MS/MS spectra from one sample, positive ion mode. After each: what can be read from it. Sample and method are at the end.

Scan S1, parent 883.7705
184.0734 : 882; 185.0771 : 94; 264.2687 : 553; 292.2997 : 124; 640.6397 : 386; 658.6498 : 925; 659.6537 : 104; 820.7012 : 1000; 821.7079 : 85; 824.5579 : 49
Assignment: Unassigned. Elutes at 20.6 min.

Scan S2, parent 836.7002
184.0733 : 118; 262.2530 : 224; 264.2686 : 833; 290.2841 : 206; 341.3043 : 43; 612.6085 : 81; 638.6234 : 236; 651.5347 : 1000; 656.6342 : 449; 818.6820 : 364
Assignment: Lipid: HexCer 18:1;O2/26:2 (C50H93NO8, [M+H]+). Double-bond positions are not determined. Elutes at 20.1 min.
Fragment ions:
- m/z 262.2530 C18H32N+
- m/z 264.2686 C18H34N+
- m/z 290.2841 C20H36N+
- m/z 341.3043 C21H41O3+
- m/z 612.6085 C42H78NO+
- m/z 638.6234 C44H80NO+
- m/z 656.6342 C44H82NO2+

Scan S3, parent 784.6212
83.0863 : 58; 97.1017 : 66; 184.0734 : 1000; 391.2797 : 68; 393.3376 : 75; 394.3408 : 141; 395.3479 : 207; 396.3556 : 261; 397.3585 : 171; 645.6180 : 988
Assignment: Composition C45H87NO7P+; not identified further. Elutes at 20.4 min.
Fragment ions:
- m/z 83.0863 C6H11+
- m/z 97.1017 C7H13+
- m/z 393.3376 C25H45O3+
- m/z 645.6180 C43H81O3+

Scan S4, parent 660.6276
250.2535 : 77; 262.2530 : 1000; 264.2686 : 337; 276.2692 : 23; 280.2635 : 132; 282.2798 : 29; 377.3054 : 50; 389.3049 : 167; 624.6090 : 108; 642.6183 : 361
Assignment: Cer 43:3;O2, C43H81NO3, [M+H]+; ceramide by its class-specific fragments. Elutes at 20.4 min.
Fragment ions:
- m/z 250.2535 C17H32N+
- m/z 262.2530 C18H32N+
- m/z 264.2686 C18H34N+
- m/z 280.2635 C18H34NO+
- m/z 377.3054 C24H41O3+
- m/z 624.6090 C43H78NO+
- m/z 642.6183 C43H80NO2+

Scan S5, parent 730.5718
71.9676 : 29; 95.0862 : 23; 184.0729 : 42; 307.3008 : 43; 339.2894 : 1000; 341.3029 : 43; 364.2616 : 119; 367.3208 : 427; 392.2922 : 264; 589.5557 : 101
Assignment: C41H81NO7P+; most likely C41H80NO7P as [M+H]+. No structure assigned. Likely class: Glycerophospholipids. Elutes at 20.5 min.
Fragment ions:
- m/z 307.3008 C21H39O+
- m/z 339.2894 C21H39O3+
- m/z 364.2616 C18H39NO4P+
- m/z 367.3208 C23H43O3+
- m/z 392.2922 C20H43NO4P+
- m/z 589.5557 C39H73O3+

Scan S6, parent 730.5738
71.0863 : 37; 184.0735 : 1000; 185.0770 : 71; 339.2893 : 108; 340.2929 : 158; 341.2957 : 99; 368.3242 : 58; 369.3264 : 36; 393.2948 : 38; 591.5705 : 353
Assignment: Composition C41H81NO7P+; not identified further. Elutes at 20.0 min.
Fragment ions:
- m/z 339.2893 C21H39O3+
- m/z 591.5705 C39H75O3+

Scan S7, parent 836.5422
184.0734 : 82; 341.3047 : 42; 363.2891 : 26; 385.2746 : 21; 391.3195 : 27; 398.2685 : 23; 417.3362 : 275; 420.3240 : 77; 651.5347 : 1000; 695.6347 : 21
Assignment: Level 3: PS 40:6 | C46H78NO10P | [M+H]+. Elutes at 20.7 min.
Fragment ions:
- m/z 341.3047 C21H41O3+
- m/z 417.3362 C27H45O3+
- m/z 420.3240 C22H47NO4P+

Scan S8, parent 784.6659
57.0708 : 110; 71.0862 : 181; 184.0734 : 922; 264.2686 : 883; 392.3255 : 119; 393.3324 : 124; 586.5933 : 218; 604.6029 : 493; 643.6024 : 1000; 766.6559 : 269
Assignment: Level 3: HexCer 18:1;O2/22:0 | C46H89NO8 | [M+H]+. Elutes at 20.2 min.
Fragment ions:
- m/z 57.0708 C4H9+
- m/z 71.0862 C5H11+
- m/z 264.2686 C18H34N+
- m/z 586.5933 C40H76NO+
- m/z 604.6029 C40H78NO2+
- m/z 643.6024 C43H79O3+
- m/z 766.6559 C46H88NO7+

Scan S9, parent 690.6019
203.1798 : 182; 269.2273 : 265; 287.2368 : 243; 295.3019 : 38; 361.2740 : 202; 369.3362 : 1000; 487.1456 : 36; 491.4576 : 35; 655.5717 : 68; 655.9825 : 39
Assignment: C43H80NO5+; most likely C43H76O5 as [M+NH4]+. No structure assigned. Elutes at 20.5 min.
Fragment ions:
- m/z 203.1798 C15H23+
- m/z 269.2273 C20H29+
- m/z 287.2368 C20H31O+
- m/z 361.2740 C23H37O3+
- m/z 369.3362 C23H45O3+

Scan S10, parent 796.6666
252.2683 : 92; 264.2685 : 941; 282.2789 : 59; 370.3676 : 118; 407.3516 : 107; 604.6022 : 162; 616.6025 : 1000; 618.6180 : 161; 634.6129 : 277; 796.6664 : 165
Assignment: Fragments are those of a hexosylceramide. Mass fits HexCer 18:1;O2/23:1, C47H89NO8, as [M+H]+. Elutes at 20.1 min.
Fragment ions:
- m/z 252.2683 C17H34N+
- m/z 264.2685 C18H34N+
- m/z 282.2789 C18H36NO+
- m/z 370.3676 C23H48NO2+
- m/z 407.3516 C26H47O3+
- m/z 604.6022 C40H78NO2+
- m/z 616.6025 C41H78NO2+
- m/z 618.6180 C41H80NO2+
- m/z 634.6129 C41H80NO3+
- m/z 796.6664 C47H90NO8+ precursor

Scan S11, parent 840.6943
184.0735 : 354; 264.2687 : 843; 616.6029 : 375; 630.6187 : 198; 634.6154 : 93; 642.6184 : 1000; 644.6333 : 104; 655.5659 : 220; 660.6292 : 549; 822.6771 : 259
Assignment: Not annotated. Elutes at 20.2 min.

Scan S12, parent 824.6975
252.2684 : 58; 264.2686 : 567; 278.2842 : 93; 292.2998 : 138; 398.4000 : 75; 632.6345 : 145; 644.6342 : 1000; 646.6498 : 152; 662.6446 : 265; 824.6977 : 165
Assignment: HexCer 18:1;O2/25:1, C49H93NO8, [M+H]+; hexosylceramide by its class-specific fragments. Elutes at 20.7 min.
Fragment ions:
- m/z 252.2684 C17H34N+
- m/z 264.2686 C18H34N+
- m/z 278.2842 C19H36N+
- m/z 292.2998 C20H38N+
- m/z 398.4000 C25H52NO2+
- m/z 632.6345 C42H82NO2+
- m/z 644.6342 C43H82NO2+
- m/z 646.6498 C43H84NO2+
- m/z 662.6446 C43H84NO3+
- m/z 824.6977 C49H94NO8+ precursor

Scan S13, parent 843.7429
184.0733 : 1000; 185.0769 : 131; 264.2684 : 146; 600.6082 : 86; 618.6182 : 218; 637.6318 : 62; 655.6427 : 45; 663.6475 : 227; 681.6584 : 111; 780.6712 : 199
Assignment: Unknown. Elutes at 20.4 min.

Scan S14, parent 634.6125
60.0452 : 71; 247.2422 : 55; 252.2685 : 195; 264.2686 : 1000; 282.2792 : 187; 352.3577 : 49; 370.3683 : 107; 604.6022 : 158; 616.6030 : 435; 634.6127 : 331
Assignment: Lipid: Cer 18:1;O2/23:1 (C41H79NO3, [M+H]+). May be an in-source fragment of S10. Elutes at 20.1 min.
Fragment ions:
- m/z 60.0452 C2H6NO+
- m/z 247.2422 C18H31+
- m/z 252.2685 C17H34N+
- m/z 264.2686 C18H34N+
- m/z 282.2792 C18H36NO+
- m/z 352.3577 C23H46NO+
- m/z 370.3683 C23H48NO2+
- m/z 604.6022 C40H78NO2+
- m/z 616.6030 C41H78NO2+
- m/z 634.6127 C41H80NO3+ precursor

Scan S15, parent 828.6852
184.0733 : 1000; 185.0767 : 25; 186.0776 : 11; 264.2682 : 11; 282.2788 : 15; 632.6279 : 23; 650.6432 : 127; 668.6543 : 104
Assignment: Level 3: PC O-40:2 | C48H94NO7P | [M+H]+. Elutes at 20.4 min.
Fragment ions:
- m/z 650.6432 C42H84NO3+
- m/z 668.6543 C42H86NO4+

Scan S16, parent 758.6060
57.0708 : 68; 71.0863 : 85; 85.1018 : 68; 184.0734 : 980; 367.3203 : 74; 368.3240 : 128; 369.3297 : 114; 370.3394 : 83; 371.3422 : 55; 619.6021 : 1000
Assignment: Tentative composition C43H85NO7P+. Elutes at 20.4 min.
Fragment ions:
- m/z 57.0708 C4H9+
- m/z 71.0863 C5H11+
- m/z 85.1018 C6H13+
- m/z 367.3203 C23H43O3+
- m/z 619.6021 C41H79O3+

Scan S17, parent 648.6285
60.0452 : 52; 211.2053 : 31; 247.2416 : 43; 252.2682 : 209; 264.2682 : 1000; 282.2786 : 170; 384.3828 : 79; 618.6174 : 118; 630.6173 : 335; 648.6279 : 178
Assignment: [M+H]+ of Cer 18:1;O2/24:1, C42H81NO3 (rule-based lipid annotation). Elutes at 20.4 min.
Fragment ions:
- m/z 60.0452 C2H6NO+
- m/z 247.2416 C18H31+
- m/z 252.2682 C17H34N+
- m/z 264.2682 C18H34N+
- m/z 282.2786 C18H36NO+
- m/z 384.3828 C24H50NO2+
- m/z 618.6174 C41H80NO2+
- m/z 630.6173 C42H80NO2+
- m/z 648.6279 C42H82NO3+ precursor

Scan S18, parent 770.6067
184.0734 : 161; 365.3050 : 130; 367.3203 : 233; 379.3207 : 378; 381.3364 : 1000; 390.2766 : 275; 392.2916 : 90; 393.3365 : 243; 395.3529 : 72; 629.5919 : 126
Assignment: Composition C44H85NO7P+; not identified further. Elutes at 20.1 min.
Fragment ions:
- m/z 365.3050 C23H41O3+
- m/z 367.3203 C23H43O3+
- m/z 379.3207 C24H43O3+
- m/z 381.3364 C24H45O3+
- m/z 390.2766 C20H41NO4P+
- m/z 392.2916 C20H43NO4P+
- m/z 393.3365 C25H45O3+
- m/z 395.3529 C25H47O3+

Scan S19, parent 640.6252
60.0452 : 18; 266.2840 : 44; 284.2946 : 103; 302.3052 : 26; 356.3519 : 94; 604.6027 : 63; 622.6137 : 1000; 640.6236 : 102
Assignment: C40H81NO4, seen as [M+H]+: Cer 40:0;O3. Elutes at 20.0 min.
Fragment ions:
- m/z 266.2840 C18H36N+
- m/z 284.2946 C18H38NO+
- m/z 302.3052 C18H40NO2+
- m/z 356.3519 C22H46NO2+
- m/z 604.6027 C40H78NO2+
- m/z 622.6137 C40H80NO3+
- m/z 640.6236 C40H82NO4+ precursor

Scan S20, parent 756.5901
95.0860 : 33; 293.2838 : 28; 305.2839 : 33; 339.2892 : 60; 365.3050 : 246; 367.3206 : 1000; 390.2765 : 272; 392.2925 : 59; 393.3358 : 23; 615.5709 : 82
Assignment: C43H83NO7P+; most likely C43H82NO7P as [M+H]+. No structure assigned. Elutes at 20.1 min.
Fragment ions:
- m/z 339.2892 C21H39O3+
- m/z 365.3050 C23H41O3+
- m/z 367.3206 C23H43O3+
- m/z 390.2765 C20H41NO4P+
- m/z 392.2925 C20H43NO4P+
- m/z 615.5709 C41H75O3+

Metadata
Organism or sample type: Mus musculus
Acquired on: Q Exactive
Sample: material: whole brain; extract: chloroform lipid extract, 3x diluted; genotype: wild type
Data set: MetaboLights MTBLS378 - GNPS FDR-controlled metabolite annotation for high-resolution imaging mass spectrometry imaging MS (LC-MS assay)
